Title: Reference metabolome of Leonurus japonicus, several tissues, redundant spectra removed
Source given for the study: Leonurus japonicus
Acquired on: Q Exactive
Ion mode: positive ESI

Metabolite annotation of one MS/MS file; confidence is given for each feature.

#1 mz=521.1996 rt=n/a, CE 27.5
Vs [>50%]: 521.1993 [C24H34NaO11+ (precursor)]
S [15-50%]: 289.0528 [C9H14NaO9+],477.2095 [C23H34NaO9+ loss of CO2]
M [4-15%]: 83.0499 [C5H7O+],255.1358 [C15H20NaO2+],273.1463 [C15H22NaO3+],435.1990 [C21H32NaO8+ loss of C3H2O3]
W [<4%]: 55.0550 [C4H7+],57.0707,81.0705,95.0860 [C7H11+],245.0649,287.0374,478.2149
Identity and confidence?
Likely formula C24H34O11 ([M+Na]+, ion C24H34NaO11+). (p = 0.95)

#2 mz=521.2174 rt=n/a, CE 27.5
Vs [>50%]: 189.0909 [C12H13O2+],201.0910 [C13H13O2+],429.1696 [C27H25O5+ loss of C3H8O3]
S [15-50%]: 447.1801 [C27H27O6+ loss of C3H6O2]
M [4-15%]: 71.0499 [C4H7O+],99.0445 [C5H7O2+],104.1074,145.0648 [C10H9O+],184.0731,188.0832,199.0754 [C13H11O2+],331.1329 [C22H19O3+],349.1435 [C22H21O4+],411.1593 [C27H23O4+]
What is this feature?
Ion formula probably C30H33O8+. (p = 0.83)

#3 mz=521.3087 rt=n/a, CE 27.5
Vs [>50%]: 309.1670 [C15H26NaO5+],521.3083 [C27H46NaO8+ (precursor)]
M [4-15%]: 235.1301 [C12H20NaO3+]
W [<4%]: 310.1709
Best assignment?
Likely formula C27H46O8 ([M+Na]+, ion C27H46NaO8+). (p = 0.97)

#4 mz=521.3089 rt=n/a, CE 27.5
Vs [>50%]: 309.1671 [C15H26NaO5+],521.3085 [C27H46NaO8+ (precursor)]
M [4-15%]: 235.1304 [C12H20NaO3+]
W [<4%]: 310.1714
Annotation?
Likely formula C27H46O8 ([M+Na]+, ion C27H46NaO8+). (p = 0.97)

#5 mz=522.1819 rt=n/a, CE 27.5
Vs [>50%]: 181.0494 [C9H9O4+]
S [15-50%]: 343.1020 [C15H19O9+]
M [4-15%]: 85.0290 [C4H5O2+]
W [<4%]: 65.0393,69.0342,97.0290,153.0547,171.0651
What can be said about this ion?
Composition C21H32NO14+; not identified further. (p = 0.99)

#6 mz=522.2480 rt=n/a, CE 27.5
Vs [>50%]: 116.0167 [C4H6NOS+],162.0219 [C5H8NO3S+]
S [15-50%]: 58.9958 [C2H3S+],76.0222 [C2H6NS+],81.0705 [C6H9+],95.0860 [C7H11+],144.0113 [C5H6NO2S+],161.1325 [C12H17+],179.1431 [C12H19O+],197.1537 [C12H21O2+],273.1516,376.1776,393.2049 [C17H33N2O6S+],447.2155 [C20H35N2O7S+ loss of C2H5NO2]
Which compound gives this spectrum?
Likely formula C22H39N3O9S ([M+H]+, ion C22H40N3O9S+). Likely class: Carboxylic acids and derivatives. (p = 0.97).
Structure candidates for C22H39N3O9S [M+H]+, most likely first: 17% NC(CCC(=O)NC(CSC(CCCCCCCCCO)CC(=O)O)C(=O)NCC(=O)O)C(=O)O (in silico); 83% not listed

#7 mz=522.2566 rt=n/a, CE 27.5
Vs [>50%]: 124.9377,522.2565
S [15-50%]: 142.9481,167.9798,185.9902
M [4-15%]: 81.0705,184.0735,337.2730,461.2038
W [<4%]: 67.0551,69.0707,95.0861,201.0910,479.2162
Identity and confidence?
Unknown.

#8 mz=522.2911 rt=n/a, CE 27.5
Vs [>50%]: 81.0705 [C6H9+],119.0858 [C9H11+],135.1169 [C10H15+],203.1795 [C15H23+],221.1899 [C15H25O+]
S [15-50%]: 85.0290 [C4H5O2+],93.0703 [C7H9+],95.0862 [C7H11+],105.0704 [C8H9+],107.0859 [C8H11+],109.1015 [C8H13+],127.1118 [C8H15O+],133.1011 [C10H13+],147.1168 [C11H15+]
Which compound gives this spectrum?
Likely formula C24H40O11 ([M+NH4]+, ion C24H44NO11+). (p = 0.94)

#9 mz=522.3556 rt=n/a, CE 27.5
Vs [>50%]: 86.0970 [C5H12N+],104.1074 [C5H14NO+],184.0733 [C5H15NO4P+]
S [15-50%]: 60.0816 [C3H10N+],124.9999 [C2H6O4P+],522.3551 [C26H53NO7P+ (precursor)]
M [4-15%]: 71.0737,98.9847 [H4O4P+],504.3449 [C26H51NO6P+ loss of H2O]
W [<4%]: 69.0706
Which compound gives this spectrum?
LPC 18:1, C26H52NO7P, [M+H]+; lysophosphatidylcholine by its class-specific fragments.

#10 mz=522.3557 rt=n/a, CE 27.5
Vs [>50%]: 104.1074 [C5H14NO+],184.0734 [C5H15NO4P+]
S [15-50%]: 60.0816 [C3H10N+],86.0970 [C5H12N+],125.0000 [C2H6O4P+],522.3555 [C26H53NO7P+ (precursor)]
M [4-15%]: 71.0737,504.3448 [C26H51NO6P+ loss of H2O]
W [<4%]: 69.0707,98.9848
What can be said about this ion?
LPC 18:1, C26H52NO7P, [M+H]+; lysophosphatidylcholine by its class-specific fragments. Double-bond position and branching are not determined.

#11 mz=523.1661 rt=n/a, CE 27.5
Vs [>50%]: 181.0494 [C9H9O4+]
S [15-50%]: 182.0529
M [4-15%]: 85.0290 [C4H5O2+],171.0655 [C8H11O4+],343.1021 [C15H19O9+],344.1050
W [<4%]: 65.0394,69.0342,97.0288,153.0547
What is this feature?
Likely formula C21H30O15 ([M+H]+, ion C21H31O15+). Likely class: Tannins. (p = 0.99).
Structure candidates for C21H30O15 [M+H]+, most likely first: 22% COc1cc(C(=O)OCC2OC(OC3(CO)OC(CO)C(O)C3O)C(O)C(O)C2O)cc(OC)c1O; 11% COc1cc(C(=O)OC2C(O)C(CO)OC2(CO)OC2OC(CO)C(O)C(O)C2O)cc(OC)c1O (in silico); 4% COc1cc(C(=O)OC2C(OC3(CO)OC(CO)C(O)C3O)OC(CO)C(O)C2O)cc(OC)c1O (in silico); 63% not listed

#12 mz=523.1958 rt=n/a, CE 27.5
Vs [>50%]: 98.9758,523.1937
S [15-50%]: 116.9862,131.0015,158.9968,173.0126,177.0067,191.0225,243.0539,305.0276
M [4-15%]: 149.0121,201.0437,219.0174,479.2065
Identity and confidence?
No annotation.

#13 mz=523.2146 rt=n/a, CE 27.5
Vs [>50%]: 523.2147 [C24H36NaO11+ (precursor)]
S [15-50%]: 289.0524,479.2247 [C23H36NaO9+ loss of CO2]
M [4-15%]: 257.1510 [C15H22NaO2+],275.1614 [C15H24NaO3+],437.2141 [C21H34NaO8+ loss of C3H2O3]
W [<4%]: 151.0393 [C8H7O3+],245.0633 [C8H14NaO7+],259.1679 [C15H24NaO2+],287.0376 [C9H12NaO9+],303.1577 [C16H24NaO4+],419.2045 [C21H32NaO7+],480.2258,505.2013
Which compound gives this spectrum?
Likely formula C24H36O11 ([M+Na]+, ion C24H36NaO11+). Likely class: Prenol lipids. (p = 0.97)

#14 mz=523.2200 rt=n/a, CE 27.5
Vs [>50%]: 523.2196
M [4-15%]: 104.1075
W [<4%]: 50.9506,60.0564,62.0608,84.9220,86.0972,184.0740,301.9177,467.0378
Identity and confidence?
Unknown.

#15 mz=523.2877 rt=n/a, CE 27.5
Vs [>50%]: 523.2875 [C26H44NaO9+ (precursor)]
S [15-50%]: 203.0525 [C6H12NaO6+],343.2241 [C20H32NaO3+]
M [4-15%]: 163.0390 [C9H7O3+]
W [<4%]: 67.0552,71.0033,81.0705 [C6H9+],85.0291,95.0860 [C7H11+],163.0756,344.2282
Which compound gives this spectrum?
Likely formula C26H44O9 ([M+Na]+, ion C26H44NaO9+). (p = 0.97)

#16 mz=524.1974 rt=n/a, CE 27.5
Vs [>50%]: 71.0499 [C4H7O+],85.0290 [C4H5O2+]
S [15-50%]: 129.0546 [C6H9O3+],147.0650 [C6H11O4+],199.0598 [C9H11O5+]
M [4-15%]: 57.0343 [C3H5O+],70.0659,83.0498 [C5H7O+],84.0812,97.0288 [C5H5O2+],111.0445 [C6H7O2+],140.0466 [C7H8O3+•],155.0701 [C8H11O3+],181.0496 [C9H9O4+]
Annotation?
Likely formula C21H30O14 ([M+NH4]+, ion C21H34NO14+). Likely class: Tannins. (p = 0.94)

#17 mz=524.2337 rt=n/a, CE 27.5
Vs [>50%]: 147.1167 [C11H15+],327.1435 [C16H23O7+]
S [15-50%]: 81.0705 [C6H9+],105.0702 [C8H9+],165.1274 [C11H17O+],229.1434 [C12H21O4+]
M [4-15%]: 67.0550 [C5H7+],69.0706 [C5H9+],91.0547 [C7H7+],95.0860 [C7H11+],119.0857 [C9H11+],121.1013 [C9H13+],123.1170 [C9H15+],309.1331
What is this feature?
Ion formula probably C22H38NO13+. (p = 0.60)

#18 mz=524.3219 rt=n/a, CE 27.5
Vs [>50%]: 81.0705 [C6H9+],105.0703 [C8H9+],145.1011 [C11H13+],157.1012 [C12H13+],159.1167 [C12H15+],267.2109
S [15-50%]: 95.0860 [C7H11+],107.0858 [C8H11+],109.1016 [C8H13+],119.0858 [C9H11+],169.1011 [C13H13+],171.1169 [C13H15+],211.1478 [C16H19+],285.2204
Annotation?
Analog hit: Dihydrogedunic Acid, Methyl Ester | COC(=O)C1OC(=O)C2OC23C1(C)CCC1C2(C)CCC(=O)C(C)(C)C2CC(OC(C)=O)C13C | [M+NH4]+ | delta +30.0470 | +C2H6. Ion C28H46NO8+, neutral C28H42O8. The scaffold is a hypothesis.

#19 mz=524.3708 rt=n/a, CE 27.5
Vs [>50%]: 86.0970 [C5H12N+],104.1073 [C5H14NO+],184.0733 [C5H15NO4P+]
S [15-50%]: 60.0816 [C3H10N+],124.9999 [C2H6O4P+],524.3706 [C26H55NO7P+ (precursor)]
M [4-15%]: 71.0737,98.9846 [H4O4P+],506.3603 [C26H53NO6P+ loss of H2O]
W [<4%]: 57.0707
Identity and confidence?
[M+H]+ of LPC 18:0, C26H54NO7P (rule-based lipid annotation).

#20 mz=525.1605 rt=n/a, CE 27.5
Vs [>50%]: 181.0494 [C9H9O4+]
M [4-15%]: 65.0394 [C5H5+],81.0342 [C5H5O+],140.0467,171.0653 [C8H11O4+],199.0600 [C9H11O5+],325.0917 [C15H17O8+]
W [<4%]: 85.0290,95.0496,110.0366,153.0544,155.0702,343.1020
Best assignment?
Likely formula C24H28O13 ([M+H]+, ion C24H29O13+). Likely class: Tannins. (p = 0.91)

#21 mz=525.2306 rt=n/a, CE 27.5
Vs [>50%]: 525.2302 [C24H38NaO11+ (precursor)]
S [15-50%]: 287.0372 [C9H12NaO9+],481.2404 [C23H38NaO9+ loss of CO2],507.2198 [C24H36NaO10+ loss of H2O]
M [4-15%]: 261.1824 [C15H26NaO2+],463.2298 [C23H36NaO8+ loss of CH2O3]
W [<4%]: 85.0655,99.0810,215.0533,243.0470 [C8H12NaO7+],259.2063,279.1937 [C15H28NaO3+],439.2310 [C21H36NaO8+ loss of C3H2O3],508.2217
What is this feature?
Likely formula C24H38O11 ([M+Na]+, ion C24H38NaO11+). (p = 0.98)

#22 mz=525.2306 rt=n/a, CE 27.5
Vs [>50%]: 289.0527 [C9H14NaO9+]
S [15-50%]: 525.2304 [C24H38NaO11+ (precursor)]
M [4-15%]: 105.0702 [C8H9+],245.0631 [C8H14NaO7+],257.1171 [C16H17O3+],259.1670 [C15H24NaO2+],481.2411 [C23H38NaO9+ loss of CO2]
W [<4%]: 91.0548,133.1014,226.0988,277.1771,287.0379,290.0556
Best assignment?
Likely formula C24H38O11 ([M+Na]+, ion C24H38NaO11+). (p = 0.92)

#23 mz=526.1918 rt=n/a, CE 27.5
Vs [>50%]: 243.1014 [C15H15O3+]
S [15-50%]: 69.0342 [C4H5O+],85.0289 [C4H5O2+],100.1124,127.0392 [C6H7O3+],161.0595 [C10H9O2+],182.1542 [C11H20NO+],210.1485 [C12H20NO2+],215.1066 [C14H15O2+],225.0913 [C15H13O2+],447.1618,491.1529
M [4-15%]: 97.0291 [C5H5O2+],156.1386 [C9H18NO+]
Which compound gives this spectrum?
Composition C24H32NO12+; not identified further. (p = 0.97)

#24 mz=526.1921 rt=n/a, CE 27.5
Vs [>50%]: 83.0498 [C5H7O+],215.1066 [C14H15O2+],243.1015 [C15H15O3+],491.1542 [C24H27O11+ loss of H2O + NH3]
S [15-50%]: 85.0290 [C4H5O2+]
M [4-15%]: 55.0551 [C4H7+],69.0343 [C4H5O+],97.0288 [C5H5O2+],109.0287 [C6H5O2+],127.0393 [C6H7O3+],169.1010 [C13H13+],197.0959 [C14H13O+],225.0907 [C15H13O2+],261.1116 [C15H17O4+]
Annotation?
Likely formula C24H28O12 ([M+NH4]+, ion C24H32NO12+). (p = 0.98)

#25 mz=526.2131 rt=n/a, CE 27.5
Vs [>50%]: 93.0704 [C7H9+],121.0650 [C8H9O+],149.0598 [C9H9O2+]
S [15-50%]: 85.0290 [C4H5O2+],91.0548 [C7H7+],95.0497 [C6H7O+],145.0497 [C6H9O4+],167.0704 [C9H11O3+]
M [4-15%]: 69.0343 [C4H5O+],97.0291 [C5H5O2+],127.0393 [C6H7O3+],139.0754 [C8H11O2+],163.0603 [C6H11O5+],311.1118
What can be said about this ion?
Likely formula C21H32O14 ([M+NH4]+, ion C21H36NO14+). Likely class: Prenol lipids. (p = 0.98)

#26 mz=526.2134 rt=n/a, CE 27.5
Vs [>50%]: 85.0291 [C4H5O2+],121.0651 [C8H9O+],163.0602 [C6H11O5+],167.0703 [C9H11O3+]
S [15-50%]: 61.0292 [C2H5O2+],91.0396 [C3H7O3+],93.0704 [C7H9+],97.0290 [C5H5O2+],127.0390 [C6H7O3+],139.0751 [C8H11O2+],145.0496 [C6H9O4+],149.0594 [C9H9O2+],272.0657
M [4-15%]: 73.0292 [C3H5O2+]
What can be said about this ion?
Likely formula C21H32O14 ([M+NH4]+, ion C21H36NO14+). Likely class: Organooxygen compounds. (p = 0.99)

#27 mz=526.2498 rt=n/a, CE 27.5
Vs [>50%]: 149.0961 [C10H13O+],167.1067 [C10H15O2+]
S [15-50%]: 85.0290 [C4H5O2+],93.0704 [C7H9+],95.0860 [C7H11+],107.0860 [C8H11+],121.1014 [C9H13+],123.0806 [C8H11O+],131.0857 [C10H11+],165.0911 [C10H13O2+]
M [4-15%]: 81.0705 [C6H9+],91.0547 [C7H7+],97.0288 [C5H5O2+],145.0497 [C6H9O4+]
Identity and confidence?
Likely formula C22H36O13 ([M+NH4]+, ion C22H40NO13+). (p = 0.95)

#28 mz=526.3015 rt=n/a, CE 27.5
Vs [>50%]: 105.0703 [C8H9+],117.0701 [C9H9+],131.0857 [C10H11+],143.0856 [C11H11+],145.1011 [C11H13+],173.0962 [C12H13O+],231.1379 [C15H19O2+]
S [15-50%]: 91.0549 [C7H7+],129.0699 [C10H9+],133.1011 [C10H13+],157.1012 [C12H13+],185.1322 [C14H17+],213.1277 [C15H17O+],237.0759 [C12H13O5+]
Annotation?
Likely formula C27H40O9 ([M+NH4]+, ion C27H44NO9+). (p = 0.99)

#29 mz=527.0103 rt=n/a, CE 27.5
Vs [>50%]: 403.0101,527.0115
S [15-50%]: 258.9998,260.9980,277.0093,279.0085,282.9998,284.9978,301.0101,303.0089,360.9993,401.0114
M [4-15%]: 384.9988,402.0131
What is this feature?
No confident match or formula.

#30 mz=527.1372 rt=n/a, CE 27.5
Vs [>50%]: 527.1371 [C21H28NaO14+ (precursor)]
S [15-50%]: 347.0948 [C12H20NaO10+]
M [4-15%]: 365.0842 [C15H18NaO9+]
W [<4%]: 185.0425 [C6H10NaO5+],203.0525,259.0794 [C9H16NaO7+],348.0965
What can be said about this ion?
Likely formula C21H28O14 ([M+Na]+, ion C21H28NaO14+). (p = 0.99)

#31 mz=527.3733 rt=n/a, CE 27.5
Vs [>50%]: 527.3727 [C33H51O5+ (precursor)]
S [15-50%]: 67.0550 [C5H7+],79.0549 [C6H7+],81.0705 [C6H9+],91.0548 [C7H7+],93.0704 [C7H9+],105.0702 [C8H9+],131.0856 [C10H11+],145.1012 [C11H13+],157.1011 [C12H13+]
M [4-15%]: 95.0860 [C7H11+],129.0700 [C10H9+],143.0856 [C11H11+],435.3253 [C30H43O2+ loss of C3H8O3]
Annotation?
Composition C33H51O5+; not identified further. (p = 0.97)

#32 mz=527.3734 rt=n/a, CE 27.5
Vs [>50%]: 527.3725 [C33H51O5+ (precursor)]
S [15-50%]: 67.0550 [C5H7+],79.0549 [C6H7+],81.0705 [C6H9+],91.0547 [C7H7+],93.0704 [C7H9+],95.0860 [C7H11+],105.0703 [C8H9+],117.0701 [C9H9+],119.0858 [C9H11+],131.0855 [C10H11+],143.0857 [C11H11+],145.1011 [C11H13+],157.1014 [C12H13+]
What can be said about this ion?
Composition C33H51O5+; not identified further. (p = 0.97)

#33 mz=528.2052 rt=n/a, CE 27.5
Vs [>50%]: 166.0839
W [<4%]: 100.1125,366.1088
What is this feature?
Unassigned.
